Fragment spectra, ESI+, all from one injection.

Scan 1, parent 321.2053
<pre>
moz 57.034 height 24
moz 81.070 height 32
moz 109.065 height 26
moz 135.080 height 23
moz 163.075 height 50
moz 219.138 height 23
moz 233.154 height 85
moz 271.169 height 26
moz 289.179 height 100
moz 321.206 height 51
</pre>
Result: The ion is C19H29O4+. Estimated probability 1.00. RT = 241 s.
Peaks: 321.206: precursor; 289.179: C18H25O3+ loss of CH4O; 271.169: C18H23O2+ loss of CH6O2; 233.154: C15H21O2+ loss of C4H8O2; 219.138: C14H19O2+; 163.075: C10H11O2+; 135.080: C9H11O+; 109.065: C7H9O+; 81.070: C6H9+; 57.034: C3H5O+

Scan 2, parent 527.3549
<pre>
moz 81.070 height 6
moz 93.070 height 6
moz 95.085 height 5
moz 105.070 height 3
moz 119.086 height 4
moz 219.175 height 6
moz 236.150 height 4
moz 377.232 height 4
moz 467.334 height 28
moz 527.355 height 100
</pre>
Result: Ion C27H52NaO8+, likely [M+Na]+ of C27H52O8; structure open. This ion alone may not settle the call. Estimated probability 0.91. RT = 230 s.
Peaks: 527.355: precursor; 467.334: C25H48NaO6+ loss of C2H4O2; 219.175: C15H23O+; 119.086: C9H11+; 105.070: C8H9+; 95.085: C7H11+; 93.070: C7H9+; 81.070: C6H9+

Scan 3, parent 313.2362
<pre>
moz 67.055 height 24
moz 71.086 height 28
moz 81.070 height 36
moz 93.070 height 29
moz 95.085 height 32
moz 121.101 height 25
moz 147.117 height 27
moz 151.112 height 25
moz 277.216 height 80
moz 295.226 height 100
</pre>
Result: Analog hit: FA 18:2;O3 | [M+H-H2O]+ | delta +2.0157 | +H2. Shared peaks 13, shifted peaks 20. Ion formula C18H33O4+. Likely change: two more hydrogens (a reduced form). The scaffold is a hypothesis. RT = 230 s.
Peaks: 295.226: C18H31O3+ loss of H2O; 277.216: C18H29O2+ loss of 2 H2O; 151.112: C10H15O+; 147.117: C11H15+; 121.101: C9H13+; 95.085: C7H11+; 93.070: C7H9+; 81.070: C6H9+; 71.086: C5H11+; 67.055: C5H7+

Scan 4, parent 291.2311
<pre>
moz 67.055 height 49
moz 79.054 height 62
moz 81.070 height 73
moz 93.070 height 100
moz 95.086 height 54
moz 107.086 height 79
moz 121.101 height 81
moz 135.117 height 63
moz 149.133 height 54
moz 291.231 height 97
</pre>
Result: The ion is C19H31O2+. Class: Fatty Acyls. Estimated probability 1.00. RT = 239 s.
Peaks: 291.231: precursor; 149.133: C11H17+; 135.117: C10H15+; 121.101: C9H13+; 107.086: C8H11+; 95.086: C7H11+; 93.070: C7H9+; 81.070: C6H9+; 79.054: C6H7+; 67.055: C5H7+

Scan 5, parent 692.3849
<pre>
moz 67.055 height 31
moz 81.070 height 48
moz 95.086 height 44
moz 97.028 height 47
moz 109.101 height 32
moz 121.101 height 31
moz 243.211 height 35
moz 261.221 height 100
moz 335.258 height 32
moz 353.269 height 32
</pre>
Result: Ion C33H58NO14+, likely [M+NH4]+ of C33H54O14; structure open. Estimated probability 0.95. RT = 231 s.
Peaks: 353.269: C21H37O4+; 335.258: C21H35O3+; 261.221: C18H29O+; 243.211: C18H27+; 121.101: C9H13+; 109.101: C8H13+; 97.028: C5H5O2+; 95.086: C7H11+; 81.070: C6H9+; 67.055: C5H7+

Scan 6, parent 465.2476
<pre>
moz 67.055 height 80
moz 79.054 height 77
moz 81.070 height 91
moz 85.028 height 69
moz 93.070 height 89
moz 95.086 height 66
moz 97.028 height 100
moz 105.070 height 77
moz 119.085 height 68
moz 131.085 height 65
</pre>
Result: Not annotated. RT = 222 s

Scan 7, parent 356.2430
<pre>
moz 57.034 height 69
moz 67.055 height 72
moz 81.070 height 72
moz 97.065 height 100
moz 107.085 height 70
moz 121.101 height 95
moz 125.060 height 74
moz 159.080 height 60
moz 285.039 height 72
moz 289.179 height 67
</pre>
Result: Ion C19H34NO5+, likely [M+NH4]+ of C19H30O5; structure open. Estimated probability 0.94. RT = 242 s.
Peaks: 289.179: C18H25O3+ loss of CH9NO2; 159.080: C11H11O+; 125.060: C7H9O2+; 121.101: C9H13+; 107.085: C8H11+; 97.065: C6H9O+; 81.070: C6H9+; 67.055: C5H7+; 57.034: C3H5O+

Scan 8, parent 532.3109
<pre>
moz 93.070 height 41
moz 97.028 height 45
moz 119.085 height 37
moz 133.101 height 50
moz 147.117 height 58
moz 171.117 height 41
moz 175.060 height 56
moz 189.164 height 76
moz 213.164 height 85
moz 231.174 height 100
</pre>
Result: Ion C26H46NO10+, likely [M+NH4]+ of C26H42O10; structure open. Estimated probability 0.97. RT = 222 s.
Peaks: 231.174: C16H23O+; 213.164: C16H21+; 189.164: C14H21+; 175.060: C7H11O5+; 171.117: C13H15+; 147.117: C11H15+; 133.101: C10H13+; 119.085: C9H11+; 97.028: C5H5O2+; 93.070: C7H9+

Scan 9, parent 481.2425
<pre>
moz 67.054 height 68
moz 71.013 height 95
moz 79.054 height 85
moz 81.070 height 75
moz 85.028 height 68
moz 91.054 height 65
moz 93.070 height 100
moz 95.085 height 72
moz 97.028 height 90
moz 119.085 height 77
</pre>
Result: The ion is C25H37O9+. This ion alone may not settle the call. Estimated probability 0.92. RT = 221 s.
Peaks: 119.085: C9H11+; 97.028: C5H5O2+; 95.085: C7H11+; 93.070: C7H9+; 91.054: C7H7+; 85.028: C4H5O2+; 81.070: C6H9+; 79.054: C6H7+; 71.013: C3H3O2+; 67.054: C5H7+

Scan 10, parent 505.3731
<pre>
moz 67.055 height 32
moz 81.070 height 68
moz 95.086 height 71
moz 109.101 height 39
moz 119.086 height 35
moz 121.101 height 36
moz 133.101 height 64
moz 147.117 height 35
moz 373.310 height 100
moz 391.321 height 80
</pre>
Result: Ion C27H53O8+, likely [M+H]+ of C27H52O8; structure open. Estimated probability 0.98. RT = 230 s.
Chance of each structure for C27H52O8 [M+H]+: Tetrasclerol D, CCCCCCCCCCC(O)C(O)CCC(O)C(O)CCCC(CCCCC(=O)O)OC(C)=O 0.11; CCCCCCCCCC(O)C(O)CCC(O)C(O)CCCCC(CCCCC(=O)O)OC(C)=O (in silico) 0.03; something else 0.86
Peaks: 391.321: C25H43O3+; 373.310: C25H41O2+; 147.117: C11H15+; 133.101: C10H13+; 121.101: C9H13+; 119.086: C9H11+; 109.101: C8H13+; 95.086: C7H11+; 81.070: C6H9+; 67.055: C5H7+

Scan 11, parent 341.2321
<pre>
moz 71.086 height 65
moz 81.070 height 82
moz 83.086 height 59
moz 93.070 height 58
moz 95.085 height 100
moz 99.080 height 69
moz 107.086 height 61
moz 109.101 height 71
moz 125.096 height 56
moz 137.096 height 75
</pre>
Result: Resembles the [M+H]+ spectrum of FA 18:3;O (m/z 295.2268); the precursor differs by +CH2O2. (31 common, 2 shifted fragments) That gives C19H32O5 ([M+H]+). Treat the relationship as a lead only. RT = 238 s.
Peaks: 137.096: C9H13O+; 125.096: C8H13O+; 109.101: C8H13+; 107.086: C8H11+; 99.080: C6H11O+; 95.085: C7H11+; 93.070: C7H9+; 83.086: C6H11+; 81.070: C6H9+; 71.086: C5H11+

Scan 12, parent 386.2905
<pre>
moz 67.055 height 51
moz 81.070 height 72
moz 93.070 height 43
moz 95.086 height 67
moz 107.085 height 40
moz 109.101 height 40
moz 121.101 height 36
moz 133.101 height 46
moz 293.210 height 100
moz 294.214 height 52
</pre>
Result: The ion is C21H40NO5+. Estimated probability 0.94. RT = 236 s.
Peaks: 293.210: C18H29O3+ loss of C3H11NO2; 133.101: C10H13+; 121.101: C9H13+; 109.101: C8H13+; 107.085: C8H11+; 95.086: C7H11+; 93.070: C7H9+; 81.070: C6H9+; 67.055: C5H7+

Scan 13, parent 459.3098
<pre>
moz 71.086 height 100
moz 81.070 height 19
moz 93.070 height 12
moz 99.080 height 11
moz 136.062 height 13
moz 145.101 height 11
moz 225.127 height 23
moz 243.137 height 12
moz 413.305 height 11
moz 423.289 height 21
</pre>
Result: The ion is C28H43O5+. Estimated probability 0.99. RT = 224 s.
Peaks: 423.289: C28H39O3+ loss of 2 H2O; 413.305: C27H41O3+ loss of CH2O2; 243.137: C16H19O2+; 225.127: C16H17O+; 145.101: C11H13+; 99.080: C6H11O+; 93.070: C7H9+; 81.070: C6H9+; 71.086: C5H11+

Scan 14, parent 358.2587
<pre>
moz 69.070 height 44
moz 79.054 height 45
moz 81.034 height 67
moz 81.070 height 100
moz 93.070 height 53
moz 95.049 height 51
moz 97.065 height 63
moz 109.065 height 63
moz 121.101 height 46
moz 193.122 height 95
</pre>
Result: Ion C19H36NO5+, likely [M+NH4]+ of C19H32O5; structure open. Estimated probability 0.98. RT = 229 s.
Peaks: 193.122: C12H17O2+; 121.101: C9H13+; 109.065: C7H9O+; 97.065: C6H9O+; 95.049: C6H7O+; 93.070: C7H9+; 81.070: C6H9+; 81.034: C5H5O+; 79.054: C6H7+; 69.070: C5H9+

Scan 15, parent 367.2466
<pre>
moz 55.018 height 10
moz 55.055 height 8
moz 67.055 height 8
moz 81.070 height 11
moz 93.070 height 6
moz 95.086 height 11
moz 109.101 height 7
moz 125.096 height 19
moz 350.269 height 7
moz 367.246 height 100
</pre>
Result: The ion is C21H35O5+. Estimated probability 1.00. RT = 237 s.
Peaks: 367.246: precursor; 125.096: C8H13O+; 109.101: C8H13+; 95.086: C7H11+; 93.070: C7H9+; 81.070: C6H9+; 67.055: C5H7+; 55.055: C4H7+; 55.018: C3H3O+

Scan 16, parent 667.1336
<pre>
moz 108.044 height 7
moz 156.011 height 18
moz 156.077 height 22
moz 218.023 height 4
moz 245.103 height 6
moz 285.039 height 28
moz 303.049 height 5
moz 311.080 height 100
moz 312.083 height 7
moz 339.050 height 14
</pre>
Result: Unknown. RT = 234 s

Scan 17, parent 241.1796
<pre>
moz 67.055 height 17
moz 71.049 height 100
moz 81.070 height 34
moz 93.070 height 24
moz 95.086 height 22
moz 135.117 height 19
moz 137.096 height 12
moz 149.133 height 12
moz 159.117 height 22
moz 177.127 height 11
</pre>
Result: The ion is C14H25O3+. Estimated probability 0.99. RT = 241 s.
Peaks: 177.127: C12H17O+ loss of C2H8O2; 159.117: C12H15+ loss of C2H10O3; 149.133: C11H17+ loss of C3H8O3; 137.096: C9H13O+; 135.117: C10H15+; 95.086: C7H11+; 93.070: C7H9+; 81.070: C6H9+; 71.049: C4H7O+; 67.055: C5H7+

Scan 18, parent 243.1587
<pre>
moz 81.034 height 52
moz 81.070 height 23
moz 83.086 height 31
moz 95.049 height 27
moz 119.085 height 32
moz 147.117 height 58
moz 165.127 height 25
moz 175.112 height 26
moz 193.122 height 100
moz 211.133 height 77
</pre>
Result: Ion C13H23O4+, likely [M+H]+ of C13H22O4; structure open. Estimated probability 0.94. RT = 223 s.
Peaks: 211.133: C12H19O3+ loss of CH4O; 193.122: C12H17O2+ loss of CH6O2; 175.112: C12H15O+ loss of CH8O3; 165.127: C11H17O+ loss of C2H6O3; 147.117: C11H15+ loss of C2H8O4; 119.085: C9H11+; 95.049: C6H7O+; 83.086: C6H11+; 81.070: C6H9+; 81.034: C5H5O+

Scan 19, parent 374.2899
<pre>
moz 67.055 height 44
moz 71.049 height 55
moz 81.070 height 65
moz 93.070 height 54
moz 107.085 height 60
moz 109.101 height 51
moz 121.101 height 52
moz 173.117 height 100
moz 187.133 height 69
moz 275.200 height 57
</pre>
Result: Ion C20H40NO5+, likely [M+NH4]+ of C20H36O5; structure open. Estimated probability 0.94. RT = 231 s.
Peaks: 275.200: C18H27O2+ loss of C2H13NO3; 187.133: C10H19O3+; 173.117: C9H17O3+; 121.101: C9H13+; 109.101: C8H13+; 107.085: C8H11+; 93.070: C7H9+; 81.070: C6H9+; 71.049: C4H7O+; 67.055: C5H7+

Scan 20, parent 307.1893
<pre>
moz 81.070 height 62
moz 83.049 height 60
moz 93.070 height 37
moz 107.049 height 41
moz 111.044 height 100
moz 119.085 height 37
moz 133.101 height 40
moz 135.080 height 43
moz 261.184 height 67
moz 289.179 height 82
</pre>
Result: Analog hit: FA 18:2;O3 | [M+H-2H2O]+ | delta +13.9793 | +O -H2. (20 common, 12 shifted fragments) Ion formula C18H27O4+. Treat the relationship as a lead only. RT = 222 s.
Peaks: 289.179: C18H25O3+ loss of H2O; 261.184: C17H25O2+ loss of CH2O2; 135.080: C9H11O+; 133.101: C10H13+; 119.085: C9H11+; 111.044: C6H7O2+; 107.049: C7H7O+; 93.070: C7H9+; 83.049: C5H7O+; 81.070: C6H9+

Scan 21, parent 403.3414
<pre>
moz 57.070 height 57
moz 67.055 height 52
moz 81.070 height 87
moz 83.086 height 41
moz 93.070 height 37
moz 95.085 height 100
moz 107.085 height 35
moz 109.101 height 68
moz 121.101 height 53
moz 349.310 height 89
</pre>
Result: Ion C23H47O5+, likely [M+H]+ of C23H46O5; structure open. Class: Fatty Acyls. Estimated probability 0.96. RT = 224 s.
Peaks: 349.310: C23H41O2+ loss of 3 H2O; 121.101: C9H13+; 109.101: C8H13+; 107.085: C8H11+; 95.085: C7H11+; 93.070: C7H9+; 83.086: C6H11+; 81.070: C6H9+; 67.055: C5H7+; 57.070: C4H9+

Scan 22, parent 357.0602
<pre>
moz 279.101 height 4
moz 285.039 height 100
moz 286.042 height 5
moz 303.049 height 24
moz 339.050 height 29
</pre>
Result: The ion is C18H13O8+. Estimated probability 1.00. RT = 222 s.
Peaks: 339.050: C18H11O7+ loss of H2O; 303.049: C15H11O7+ loss of C3H2O; 285.039: C15H9O6+ loss of C3H4O2

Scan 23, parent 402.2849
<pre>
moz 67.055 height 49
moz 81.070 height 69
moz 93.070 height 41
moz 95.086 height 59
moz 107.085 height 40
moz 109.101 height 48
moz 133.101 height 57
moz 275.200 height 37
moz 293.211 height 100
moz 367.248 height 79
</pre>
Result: Ion C21H40NO6+, likely [M+NH4]+ of C21H36O6; structure open. Estimated probability 0.97. RT = 237 s.
Peaks: 367.248: C21H35O5+ loss of H2O + NH3; 293.211: C18H29O3+; 275.200: C18H27O2+; 133.101: C10H13+; 109.101: C8H13+; 107.085: C8H11+; 95.086: C7H11+; 93.070: C7H9+; 81.070: C6H9+; 67.055: C5H7+

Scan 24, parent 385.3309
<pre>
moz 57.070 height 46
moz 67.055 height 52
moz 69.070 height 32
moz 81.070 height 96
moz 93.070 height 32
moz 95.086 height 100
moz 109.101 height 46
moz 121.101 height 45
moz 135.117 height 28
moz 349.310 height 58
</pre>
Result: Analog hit: MG 24:1 | [M+H]+ | delta -56.0626 | -C4H8. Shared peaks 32, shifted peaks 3. That gives C23H44O4 ([M+H]+). Probably C4H8 fewer (shorter chain); the site is not known. The link is tentative. RT = 231 s.
Peaks: 135.117: C10H15+; 121.101: C9H13+; 109.101: C8H13+; 95.086: C7H11+; 93.070: C7H9+; 81.070: C6H9+; 69.070: C5H9+; 67.055: C5H7+; 57.070: C4H9+

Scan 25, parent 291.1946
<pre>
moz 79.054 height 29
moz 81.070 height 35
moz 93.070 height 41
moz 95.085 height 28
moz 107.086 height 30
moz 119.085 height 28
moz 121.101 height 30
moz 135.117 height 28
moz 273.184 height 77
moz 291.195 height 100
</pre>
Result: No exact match. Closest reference: FA 18:4 ([M+H]+ 277.2162), shifted by +13.9793 (+O -H2). (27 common, 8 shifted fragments) Ion C18H27O3+, neutral C18H26O3. Suggests CH2 oxidized to a carbonyl. The scaffold is a hypothesis. RT = 232 s.
Peaks: 291.195: precursor; 273.184: C18H25O2+ loss of H2O; 135.117: C10H15+; 121.101: C9H13+; 119.085: C9H11+; 107.086: C8H11+; 95.085: C7H11+; 93.070: C7H9+; 81.070: C6H9+; 79.054: C6H7+

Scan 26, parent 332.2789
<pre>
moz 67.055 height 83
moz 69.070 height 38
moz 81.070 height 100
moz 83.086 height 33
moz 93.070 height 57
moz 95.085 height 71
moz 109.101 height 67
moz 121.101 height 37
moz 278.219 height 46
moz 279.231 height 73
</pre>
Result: Ion C18H38NO4+, likely [M+NH4]+ of C18H34O4; structure open. Estimated probability 0.93. RT = 227 s.
Peaks: 279.231: C18H31O2+ loss of 2 H2O + NH3; 121.101: C9H13+; 109.101: C8H13+; 95.085: C7H11+; 93.070: C7H9+; 83.086: C6H11+; 81.070: C6H9+; 69.070: C5H9+; 67.055: C5H7+

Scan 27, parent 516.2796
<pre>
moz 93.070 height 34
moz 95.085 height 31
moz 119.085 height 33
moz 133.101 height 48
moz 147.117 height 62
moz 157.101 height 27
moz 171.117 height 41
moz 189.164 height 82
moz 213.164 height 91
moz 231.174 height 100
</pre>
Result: Ion C25H42NO10+, likely [M+NH4]+ of C25H38O10; structure open. Estimated probability 0.99. RT = 221 s.
Peaks: 231.174: C16H23O+; 213.164: C16H21+; 189.164: C14H21+; 171.117: C13H15+; 157.101: C12H13+; 147.117: C11H15+; 133.101: C10H13+; 119.085: C9H11+; 95.085: C7H11+; 93.070: C7H9+

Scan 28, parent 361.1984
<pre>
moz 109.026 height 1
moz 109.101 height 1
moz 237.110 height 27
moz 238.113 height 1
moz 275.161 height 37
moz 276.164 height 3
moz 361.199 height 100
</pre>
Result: Ion C19H30NaO5+, likely [M+Na]+ of C19H30O5; structure open. Estimated probability 0.96. RT = 240 s.
Peaks: 361.199: precursor; 275.161: C15H24NaO3+ loss of C4H6O2; 237.110: C11H18NaO4+

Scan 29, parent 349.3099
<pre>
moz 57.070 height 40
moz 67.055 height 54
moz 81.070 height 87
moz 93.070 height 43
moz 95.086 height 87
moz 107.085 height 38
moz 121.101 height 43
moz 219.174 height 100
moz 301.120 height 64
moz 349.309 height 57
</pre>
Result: The ion is C23H41O2+. Class: Fatty Acyls. Estimated probability 0.99. Possibly an in-source product of scan 24. RT = 235 s.
Peaks: 349.309: precursor; 219.174: C15H23O+; 121.101: C9H13+; 107.085: C8H11+; 95.086: C7H11+; 93.070: C7H9+; 81.070: C6H9+; 67.055: C5H7+; 57.070: C4H9+

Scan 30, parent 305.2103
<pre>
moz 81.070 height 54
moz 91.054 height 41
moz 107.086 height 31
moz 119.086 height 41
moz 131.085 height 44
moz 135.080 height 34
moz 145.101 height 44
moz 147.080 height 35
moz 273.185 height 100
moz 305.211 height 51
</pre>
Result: The ion is C19H29O3+. Estimated probability 1.00. RT = 237 s.
Peaks: 305.211: precursor; 273.185: C18H25O2+ loss of CH4O; 147.080: C10H11O+; 145.101: C11H13+; 135.080: C9H11O+; 131.085: C10H11+; 119.086: C9H11+; 107.086: C8H11+; 91.054: C7H7+; 81.070: C6H9+

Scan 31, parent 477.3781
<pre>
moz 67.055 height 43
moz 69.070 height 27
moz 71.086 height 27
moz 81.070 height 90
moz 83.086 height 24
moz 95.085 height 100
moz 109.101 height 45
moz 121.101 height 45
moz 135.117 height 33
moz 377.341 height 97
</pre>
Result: Ion C26H53O7+, likely [M+H]+ of C26H52O7; structure open. Estimated probability 0.90. RT = 228 s.
Chance of each structure for C26H52O7 [M+H]+: cyclohexacosane-1,1,2,2,3,3,4-heptol, OC1CCCCCCCCCCCCCCCCCCCCCCC(O)(O)C(O)(O)C1(O)O 0.08; CCCCCCCCCC(O)C(O)CCC(O)C(O)CCCCCCCCCC(O)C(=O)O (in silico) 0.05; something else 0.87
Peaks: 377.341: C25H45O2+; 135.117: C10H15+; 121.101: C9H13+; 109.101: C8H13+; 95.085: C7H11+; 83.086: C6H11+; 81.070: C6H9+; 71.086: C5H11+; 69.070: C5H9+; 67.055: C5H7+

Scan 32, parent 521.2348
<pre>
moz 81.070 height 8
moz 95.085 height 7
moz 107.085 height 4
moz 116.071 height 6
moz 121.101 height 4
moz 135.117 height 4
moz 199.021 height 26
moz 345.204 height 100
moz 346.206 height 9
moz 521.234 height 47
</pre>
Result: Ion C25H38NaO10+, likely [M+Na]+ of C25H38O10; structure open. Estimated probability 0.93. RT = 221 s.
Peaks: 521.234: precursor; 345.204: C19H30NaO4+; 199.021: C6H8NaO6+; 135.117: C10H15+; 107.085: C8H11+; 95.085: C7H11+; 81.070: C6H9+

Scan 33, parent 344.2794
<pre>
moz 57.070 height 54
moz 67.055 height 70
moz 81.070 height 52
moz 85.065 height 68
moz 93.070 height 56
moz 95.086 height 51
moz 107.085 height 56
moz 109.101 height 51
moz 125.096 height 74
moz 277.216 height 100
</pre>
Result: The ion is C19H38NO4+. Estimated probability 1.00. RT = 238 s.
Peaks: 277.216: C18H29O2+ loss of CH9NO2; 125.096: C8H13O+; 109.101: C8H13+; 107.085: C8H11+; 95.086: C7H11+; 93.070: C7H9+; 85.065: C5H9O+; 81.070: C6H9+; 67.055: C5H7+; 57.070: C4H9+

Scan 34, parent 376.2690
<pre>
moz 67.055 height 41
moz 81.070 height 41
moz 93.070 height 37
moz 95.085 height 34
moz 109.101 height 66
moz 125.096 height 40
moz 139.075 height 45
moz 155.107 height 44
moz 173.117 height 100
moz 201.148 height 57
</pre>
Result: Ion C19H38NO6+, likely [M+NH4]+ of C19H34O6; structure open. Estimated probability 0.90. RT = 228 s.
Peaks: 201.148: C11H21O3+; 173.117: C9H17O3+; 155.107: C9H15O2+; 139.075: C8H11O2+; 125.096: C8H13O+; 109.101: C8H13+; 95.085: C7H11+; 93.070: C7H9+; 81.070: C6H9+; 67.055: C5H7+

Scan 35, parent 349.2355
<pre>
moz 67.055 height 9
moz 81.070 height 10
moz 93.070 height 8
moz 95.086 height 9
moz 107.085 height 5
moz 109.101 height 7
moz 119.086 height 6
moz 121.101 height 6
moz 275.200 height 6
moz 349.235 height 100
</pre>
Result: The ion is C21H33O4+. Estimated probability 1.00. RT = 238 s.
Peaks: 349.235: precursor; 275.200: C18H27O2+ loss of C3H6O2; 121.101: C9H13+; 119.086: C9H11+; 109.101: C8H13+; 107.085: C8H11+; 95.086: C7H11+; 93.070: C7H9+; 81.070: C6H9+; 67.055: C5H7+

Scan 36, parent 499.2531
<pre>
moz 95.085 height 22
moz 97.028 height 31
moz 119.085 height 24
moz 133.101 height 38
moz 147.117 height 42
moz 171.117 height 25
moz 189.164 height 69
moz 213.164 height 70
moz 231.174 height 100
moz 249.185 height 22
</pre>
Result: The ion is C25H39O10+. Estimated probability 0.94. RT = 221 s.
Peaks: 249.185: C16H25O2+; 231.174: C16H23O+; 213.164: C16H21+; 189.164: C14H21+; 171.117: C13H15+; 147.117: C11H15+; 133.101: C10H13+; 119.085: C9H11+; 97.028: C5H5O2+; 95.085: C7H11+

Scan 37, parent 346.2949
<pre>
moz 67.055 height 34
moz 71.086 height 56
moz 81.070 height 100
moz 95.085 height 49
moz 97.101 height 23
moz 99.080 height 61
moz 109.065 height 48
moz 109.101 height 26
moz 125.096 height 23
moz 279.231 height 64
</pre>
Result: Ion C19H40NO4+, likely [M+NH4]+ of C19H36O4; structure open. Estimated probability 0.90. RT = 233 s.
Peaks: 279.231: C18H31O2+ loss of CH9NO2; 125.096: C8H13O+; 109.101: C8H13+; 109.065: C7H9O+; 99.080: C6H11O+; 97.101: C7H13+; 95.085: C7H11+; 81.070: C6H9+; 71.086: C5H11+; 67.055: C5H7+

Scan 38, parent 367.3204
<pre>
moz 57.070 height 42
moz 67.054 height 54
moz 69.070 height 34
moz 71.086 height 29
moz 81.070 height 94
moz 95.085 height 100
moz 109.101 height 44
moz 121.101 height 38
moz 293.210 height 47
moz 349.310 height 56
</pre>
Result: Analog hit: FA 22:1 | [M+H]+ | delta +27.9949 | +CO. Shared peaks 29, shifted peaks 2. That gives C23H42O3 ([M+H]+). The link is tentative. RT = 233 s.
Peaks: 349.310: C23H41O2+ loss of H2O; 121.101: C9H13+; 109.101: C8H13+; 95.085: C7H11+; 81.070: C6H9+; 71.086: C5H11+; 69.070: C5H9+; 67.054: C5H7+; 57.070: C4H9+

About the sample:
Source given for the study: environmental samples
Mass spectrometer: Q Exactive
Preparation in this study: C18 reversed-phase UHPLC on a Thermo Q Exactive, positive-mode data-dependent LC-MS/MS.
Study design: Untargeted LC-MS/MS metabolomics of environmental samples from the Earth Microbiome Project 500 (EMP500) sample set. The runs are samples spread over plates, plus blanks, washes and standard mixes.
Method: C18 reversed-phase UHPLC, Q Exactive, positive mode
Data set: EMP 500 Metabolomics
